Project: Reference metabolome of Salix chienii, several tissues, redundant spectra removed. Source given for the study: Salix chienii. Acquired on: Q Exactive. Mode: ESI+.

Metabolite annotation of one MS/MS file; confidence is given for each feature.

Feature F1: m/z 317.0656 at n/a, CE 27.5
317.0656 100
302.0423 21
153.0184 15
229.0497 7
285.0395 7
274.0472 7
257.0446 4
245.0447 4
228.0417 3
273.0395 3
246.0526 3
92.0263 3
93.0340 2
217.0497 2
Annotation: Composition C16H13O7+; not identified further.
Peaks: 317.0656: C16H13O7+ (precursor); 302.0423: C15H10O7+•; 285.0395: C15H9O6+; 274.0472: C14H10O6+•; 273.0395: C14H9O6+; 257.0446: C14H9O5+; 246.0526: C13H10O5+•; 245.0447: C13H9O5+; 229.0497: C13H9O4+; 228.0417: C13H8O4+•; 217.0497: C12H9O4+; 153.0184: C7H5O4+; 93.0340: C6H5O+; 92.0263: C6H4O+•

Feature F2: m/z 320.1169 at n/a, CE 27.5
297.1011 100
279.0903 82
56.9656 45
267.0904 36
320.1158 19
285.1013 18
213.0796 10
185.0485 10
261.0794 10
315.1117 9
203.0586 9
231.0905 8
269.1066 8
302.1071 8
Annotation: Unassigned.

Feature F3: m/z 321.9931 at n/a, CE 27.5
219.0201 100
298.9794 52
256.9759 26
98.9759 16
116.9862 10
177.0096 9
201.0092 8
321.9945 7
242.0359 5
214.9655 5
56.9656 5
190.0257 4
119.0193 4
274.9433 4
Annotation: No annotation.

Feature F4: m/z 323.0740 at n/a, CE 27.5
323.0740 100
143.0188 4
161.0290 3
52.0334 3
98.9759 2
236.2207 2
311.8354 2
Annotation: No annotation.

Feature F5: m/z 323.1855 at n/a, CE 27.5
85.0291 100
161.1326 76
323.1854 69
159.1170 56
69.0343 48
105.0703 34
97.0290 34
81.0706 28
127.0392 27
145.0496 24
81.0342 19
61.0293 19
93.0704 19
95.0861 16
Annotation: Composition C18H27O5+; not identified further.
Peaks: 323.1854: C18H27O5+ (precursor); 161.1326: C12H17+; 159.1170: C12H15+; 145.0496: C6H9O4+; 127.0392: C6H7O3+; 105.0703: C8H9+; 97.0290: C5H5O2+; 95.0861: C7H11+; 93.0704: C7H9+; 85.0291: C4H5O2+; 81.0706: C6H9+; 81.0342: C5H5O+; 69.0343: C4H5O+; 61.0293: C2H5O2+

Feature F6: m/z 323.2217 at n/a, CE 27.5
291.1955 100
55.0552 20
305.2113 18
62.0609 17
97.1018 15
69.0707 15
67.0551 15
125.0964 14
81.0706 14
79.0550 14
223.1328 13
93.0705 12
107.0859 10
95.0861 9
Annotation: Composition C19H31O4+; not identified further.
Peaks: 305.2113: C19H29O3+; 291.1955: C18H27O3+; 223.1328: C13H19O3+; 125.0964: C8H13O+; 107.0859: C8H11+; 97.1018: C7H13+; 95.0861: C7H11+; 93.0705: C7H9+; 81.0706: C6H9+; 79.0550: C6H7+; 69.0707: C5H9+; 67.0551: C5H7+; 55.0552: C4H7+

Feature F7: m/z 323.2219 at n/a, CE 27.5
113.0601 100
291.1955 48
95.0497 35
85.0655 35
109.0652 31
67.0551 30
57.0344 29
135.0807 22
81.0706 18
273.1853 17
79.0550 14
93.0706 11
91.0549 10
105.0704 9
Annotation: Composition C19H31O4+; not identified further.
Peaks: 291.1955: C18H27O3+; 273.1853: C18H25O2+; 135.0807: C9H11O+; 113.0601: C6H9O2+; 109.0652: C7H9O+; 105.0704: C8H9+; 95.0497: C6H7O+; 93.0706: C7H9+; 91.0549: C7H7+; 85.0655: C5H9O+; 81.0706: C6H9+; 79.0550: C6H7+; 67.0551: C5H7+; 57.0344: C3H5O+

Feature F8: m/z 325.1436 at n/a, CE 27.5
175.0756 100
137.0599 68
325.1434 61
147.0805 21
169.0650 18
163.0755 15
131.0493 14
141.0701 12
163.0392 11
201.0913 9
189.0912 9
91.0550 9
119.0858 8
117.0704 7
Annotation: Composition C20H21O4+; not identified further.
Peaks: 325.1434: C20H21O4+ (precursor); 201.0913: C13H13O2+; 189.0912: C12H13O2+; 175.0756: C11H11O2+; 169.0650: C12H9O+; 163.0755: C10H11O2+; 163.0392: C9H7O3+; 147.0805: C10H11O+; 141.0701: C11H9+; 137.0599: C8H9O2+; 131.0493: C9H7O+; 119.0858: C9H11+; 117.0704: C9H9+; 91.0550: C7H7+
